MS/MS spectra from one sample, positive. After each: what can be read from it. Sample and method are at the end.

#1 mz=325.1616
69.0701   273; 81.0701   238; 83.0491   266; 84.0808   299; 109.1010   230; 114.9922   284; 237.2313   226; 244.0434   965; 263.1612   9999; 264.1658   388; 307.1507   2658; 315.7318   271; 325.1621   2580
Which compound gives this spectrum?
Likely formula C15H26O6 ([M+Na]+, ion C15H26NaO6+). (p = 0.97). Retention 3.0 min.

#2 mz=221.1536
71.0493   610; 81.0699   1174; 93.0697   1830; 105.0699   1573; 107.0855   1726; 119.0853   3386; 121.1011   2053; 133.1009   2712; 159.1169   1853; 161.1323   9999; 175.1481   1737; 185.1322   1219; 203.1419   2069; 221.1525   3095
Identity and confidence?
Likely formula C14H20O2 ([M+H]+, ion C14H21O2+). (p = 0.84). Retention 3.0 min.

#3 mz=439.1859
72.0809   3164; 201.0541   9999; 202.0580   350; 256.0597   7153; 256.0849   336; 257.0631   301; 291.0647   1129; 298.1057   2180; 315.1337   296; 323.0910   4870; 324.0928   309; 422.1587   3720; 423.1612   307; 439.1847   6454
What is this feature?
Best ion formula, uncertain: C24H27N2O6+. (p = 0.88). Retention 3.0 min.

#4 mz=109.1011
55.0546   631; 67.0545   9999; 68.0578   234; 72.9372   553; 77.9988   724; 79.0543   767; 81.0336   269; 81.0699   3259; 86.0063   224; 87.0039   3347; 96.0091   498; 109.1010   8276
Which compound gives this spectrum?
The ion is C8H13+. (p = 1.00). Retention 3.0 min.

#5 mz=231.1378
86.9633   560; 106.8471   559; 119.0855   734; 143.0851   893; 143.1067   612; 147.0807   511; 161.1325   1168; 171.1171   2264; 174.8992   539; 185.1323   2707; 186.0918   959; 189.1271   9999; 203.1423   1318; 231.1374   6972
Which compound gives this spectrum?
The ion is C15H19O2+. (p = 1.00). Retention 3.0 min.

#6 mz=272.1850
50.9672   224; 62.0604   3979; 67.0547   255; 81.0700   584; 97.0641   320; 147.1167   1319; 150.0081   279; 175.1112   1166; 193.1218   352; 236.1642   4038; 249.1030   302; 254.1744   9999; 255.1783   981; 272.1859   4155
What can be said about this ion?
The ion is C14H26NO4+. (p = 1.00). Retention 3.0 min.

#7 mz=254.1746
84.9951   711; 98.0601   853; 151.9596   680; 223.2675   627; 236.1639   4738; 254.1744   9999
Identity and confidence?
The ion is C14H24NO3+. (p = 0.91). Retention 3.0 min.

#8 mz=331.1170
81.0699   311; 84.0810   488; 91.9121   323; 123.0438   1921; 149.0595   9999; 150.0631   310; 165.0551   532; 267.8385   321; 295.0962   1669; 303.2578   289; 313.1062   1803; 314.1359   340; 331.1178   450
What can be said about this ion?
Likely formula C18H18O6 ([M+H]+, ion C18H19O6+). (p = 0.98). Retention 3.0 min.
Candidates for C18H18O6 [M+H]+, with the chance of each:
  3,4-bis[(3,4-dihydroxyphenyl)methyl]oxolan-2-one, O=C1OCC(Cc2ccc(O)c(O)c2)C1Cc1ccc(O)c(O)c1, p=13%
  O=C1OCC(Cc2cc(O)cc(O)c2)C1Cc1cc(O)cc(O)c1 (in silico), p=6%
  something else, p=81%

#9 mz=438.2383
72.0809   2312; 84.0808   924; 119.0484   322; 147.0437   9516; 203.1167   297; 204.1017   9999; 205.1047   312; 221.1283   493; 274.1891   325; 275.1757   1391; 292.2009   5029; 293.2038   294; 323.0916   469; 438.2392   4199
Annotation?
Level 3: C25H31N3O4 | [M+H]+ | Dicoumaroyl Spermidine or isomer | O=C(C=Cc1ccc(O)cc1)NCCCCNCCCNC(=O)C=Cc1ccc(O)cc1. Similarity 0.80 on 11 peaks. Retention 3.0 min.

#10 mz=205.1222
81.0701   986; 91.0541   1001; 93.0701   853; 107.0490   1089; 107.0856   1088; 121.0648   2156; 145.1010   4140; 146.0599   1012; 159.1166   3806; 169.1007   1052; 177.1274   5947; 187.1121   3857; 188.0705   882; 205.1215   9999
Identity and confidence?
The ion is C13H17O2+. (p = 0.99). Retention 3.0 min.

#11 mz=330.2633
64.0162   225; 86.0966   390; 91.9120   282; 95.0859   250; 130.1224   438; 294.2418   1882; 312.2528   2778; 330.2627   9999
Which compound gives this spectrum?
Likely formula C18H35NO4 ([M+H]+, ion C18H36NO4+). (p = 0.72). Retention 3.1 min.

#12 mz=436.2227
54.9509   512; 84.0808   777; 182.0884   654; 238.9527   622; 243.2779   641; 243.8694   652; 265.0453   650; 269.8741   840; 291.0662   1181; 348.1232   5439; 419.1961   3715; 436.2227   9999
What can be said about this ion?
Likely formula C25H29N3O4 ([M+H]+, ion C25H30N3O4+). (p = 0.91). Retention 3.1 min.
Candidates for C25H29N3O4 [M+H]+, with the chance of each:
  Cadabicine, O=C1C=Cc2ccc(O)c(c2)Oc2ccc(cc2)C=CC(=O)NCCCNCCCCN1, p=22%
  O=C1C=Cc2ccc(cc2)Oc2cc(ccc2O)C=CC(=O)NCCCNCCCCN1 (in silico), p=6%
  something else, p=72%

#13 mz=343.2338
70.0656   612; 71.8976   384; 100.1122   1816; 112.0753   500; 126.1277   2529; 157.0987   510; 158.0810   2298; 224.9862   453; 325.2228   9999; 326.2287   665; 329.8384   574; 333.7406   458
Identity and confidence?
Ion C16H31N4O4+; neutral C16H30N4O4, RDBE 4; structure open. Retention 3.1 min.

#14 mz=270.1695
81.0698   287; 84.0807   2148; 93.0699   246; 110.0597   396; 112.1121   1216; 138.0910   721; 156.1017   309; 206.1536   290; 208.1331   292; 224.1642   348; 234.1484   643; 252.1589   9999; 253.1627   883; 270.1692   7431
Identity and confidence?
The ion is C14H24NO4+. (p = 1.00). Retention 3.1 min.
Candidates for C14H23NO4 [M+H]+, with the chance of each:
  O=C(O)CCCCCCCC(=O)C=CC=NCCO, p=14%
  CCCCCCCC(O)=C1C(=O)C(CCO)N=C1O (in silico), p=3%
  something else, p=83%

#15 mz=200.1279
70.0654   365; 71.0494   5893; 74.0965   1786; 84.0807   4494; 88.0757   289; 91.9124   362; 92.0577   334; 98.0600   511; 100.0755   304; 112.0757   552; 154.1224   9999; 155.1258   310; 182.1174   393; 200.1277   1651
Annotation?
The ion is C10H18NO3+. (p = 1.00). Retention 3.1 min.
Candidates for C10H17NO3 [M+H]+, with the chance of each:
  CC(C)CC1=NC(C)(C(C)O)OC1=O, p=15%
  something else, p=85%

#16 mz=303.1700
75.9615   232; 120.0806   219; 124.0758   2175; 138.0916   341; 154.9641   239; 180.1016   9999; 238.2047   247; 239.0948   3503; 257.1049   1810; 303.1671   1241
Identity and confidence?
Best ion formula, uncertain: C17H23N2O3+. (p = 0.53). Retention 3.1 min.

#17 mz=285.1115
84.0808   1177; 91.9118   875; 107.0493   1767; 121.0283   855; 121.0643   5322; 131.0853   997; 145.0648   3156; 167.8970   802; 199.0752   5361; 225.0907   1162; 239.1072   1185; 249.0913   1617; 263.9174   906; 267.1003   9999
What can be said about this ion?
Formula C17H16O4 ([M+H]+), rings plus double bonds: 10. No structure assigned. Retention 3.2 min.

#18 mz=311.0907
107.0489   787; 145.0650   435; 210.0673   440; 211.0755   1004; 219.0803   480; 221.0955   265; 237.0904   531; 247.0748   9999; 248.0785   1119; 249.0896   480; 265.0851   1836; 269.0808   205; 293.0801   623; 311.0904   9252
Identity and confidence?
Likely formula C18H14O5 ([M+H]+, ion C18H15O5+). (p = 0.97). Retention 3.2 min.

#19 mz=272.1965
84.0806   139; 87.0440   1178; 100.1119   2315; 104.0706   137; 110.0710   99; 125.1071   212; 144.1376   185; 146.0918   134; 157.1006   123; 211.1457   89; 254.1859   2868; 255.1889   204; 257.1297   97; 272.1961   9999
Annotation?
Best ion formula, uncertain: C13H26N3O3+. (p = 0.82). Retention 3.2 min.

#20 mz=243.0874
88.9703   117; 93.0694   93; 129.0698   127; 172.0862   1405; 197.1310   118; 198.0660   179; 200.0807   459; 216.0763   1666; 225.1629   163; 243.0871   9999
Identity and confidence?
lumichrome, Cc1cc2nc3[nH]c(=O)[nH]c(=O)c3nc2cc1C; C12H10N4O2, [M+H]+. No standard was run. (p = 0.93). Retention 3.2 min.
Candidates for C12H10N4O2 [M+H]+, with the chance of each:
  lumichrome, Cc1cc2nc3[nH]c(=O)[nH]c(=O)c3nc2cc1C, p=93%
  something else, p=7%

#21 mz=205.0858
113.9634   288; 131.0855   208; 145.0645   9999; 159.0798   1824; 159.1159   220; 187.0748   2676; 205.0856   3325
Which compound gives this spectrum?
The ion is C12H13O3+. (p = 1.00). Retention 3.3 min.

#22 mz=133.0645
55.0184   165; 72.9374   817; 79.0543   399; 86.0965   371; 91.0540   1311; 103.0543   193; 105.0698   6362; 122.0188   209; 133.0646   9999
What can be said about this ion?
The ion is C9H9O+. (p = 1.00). Retention 3.3 min.

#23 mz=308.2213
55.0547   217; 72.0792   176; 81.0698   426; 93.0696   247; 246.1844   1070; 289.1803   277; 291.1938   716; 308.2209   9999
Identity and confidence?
The ion is C18H30NO3+. (p = 0.96). Retention 3.3 min.

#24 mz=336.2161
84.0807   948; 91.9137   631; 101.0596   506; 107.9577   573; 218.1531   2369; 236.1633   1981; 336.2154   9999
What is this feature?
The ion is C19H30NO4+. (p = 0.99). Retention 3.3 min.

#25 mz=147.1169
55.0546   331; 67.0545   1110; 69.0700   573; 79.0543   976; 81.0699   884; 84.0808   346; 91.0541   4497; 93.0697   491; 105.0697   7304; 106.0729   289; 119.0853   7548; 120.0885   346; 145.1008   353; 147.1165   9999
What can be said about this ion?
The ion is C11H15+. (p = 1.00). Retention 3.3 min.

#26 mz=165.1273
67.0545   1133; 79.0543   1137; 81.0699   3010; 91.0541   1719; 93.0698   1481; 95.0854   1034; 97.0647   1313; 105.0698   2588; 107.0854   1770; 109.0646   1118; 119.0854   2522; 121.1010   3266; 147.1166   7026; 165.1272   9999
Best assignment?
The ion is C11H17O+. (p = 1.00). Retention 3.3 min.

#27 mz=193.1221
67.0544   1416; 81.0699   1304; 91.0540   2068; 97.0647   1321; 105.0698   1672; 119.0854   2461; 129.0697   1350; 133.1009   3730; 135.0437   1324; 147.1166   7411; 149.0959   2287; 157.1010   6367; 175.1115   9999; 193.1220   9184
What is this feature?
The ion is C12H17O2+. (p = 1.00). Retention 3.4 min.

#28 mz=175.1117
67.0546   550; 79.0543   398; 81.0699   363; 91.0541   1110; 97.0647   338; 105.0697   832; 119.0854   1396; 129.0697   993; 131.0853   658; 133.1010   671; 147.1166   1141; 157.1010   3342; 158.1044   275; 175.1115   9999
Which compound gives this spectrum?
The ion is C12H15O+. (p = 1.00). Retention 3.4 min.

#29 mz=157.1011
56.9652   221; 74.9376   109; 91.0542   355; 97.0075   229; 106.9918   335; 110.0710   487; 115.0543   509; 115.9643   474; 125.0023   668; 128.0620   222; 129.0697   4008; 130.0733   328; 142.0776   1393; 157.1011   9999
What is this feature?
The ion is C12H13+. (p = 1.00). Retention 3.4 min.

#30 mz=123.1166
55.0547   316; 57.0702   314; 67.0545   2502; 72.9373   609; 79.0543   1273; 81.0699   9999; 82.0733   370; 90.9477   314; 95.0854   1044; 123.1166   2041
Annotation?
The ion is C9H15+. (p = 1.00). Retention 3.4 min.

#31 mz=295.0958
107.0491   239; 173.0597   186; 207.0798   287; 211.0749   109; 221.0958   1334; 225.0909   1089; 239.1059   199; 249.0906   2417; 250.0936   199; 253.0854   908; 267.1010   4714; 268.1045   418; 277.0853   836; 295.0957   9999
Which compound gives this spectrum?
The ion is C18H15O4+. (p = 1.00). Retention 3.4 min.

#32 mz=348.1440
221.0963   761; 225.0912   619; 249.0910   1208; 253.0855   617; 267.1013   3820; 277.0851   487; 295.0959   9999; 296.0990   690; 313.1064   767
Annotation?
The ion is C18H22NO6+. (p = 0.99). Retention 3.4 min.

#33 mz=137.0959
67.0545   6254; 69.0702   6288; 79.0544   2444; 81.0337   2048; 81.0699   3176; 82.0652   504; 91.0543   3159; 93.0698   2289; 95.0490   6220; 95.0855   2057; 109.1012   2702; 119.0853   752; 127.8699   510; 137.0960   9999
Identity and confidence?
The ion is C9H13O+. (p = 1.00). Retention 3.4 min.

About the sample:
Source: Mus musculus
Mass spectrometer: Q Exactive
Study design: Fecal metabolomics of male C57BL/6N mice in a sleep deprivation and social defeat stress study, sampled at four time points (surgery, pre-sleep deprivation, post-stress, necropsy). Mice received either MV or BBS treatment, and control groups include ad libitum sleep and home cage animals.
Sample: sleep: ad libitum; time: necropsy; latitude and longitude as deposited: 42.06 N, 87.67 W; treatment: BBS (control); method: C18 reverse phase, positive mode, Q Exactive; material: stool; extract: methanol-water (1:1); strain: C57BL/6N
Project: ONR Primary - Stool
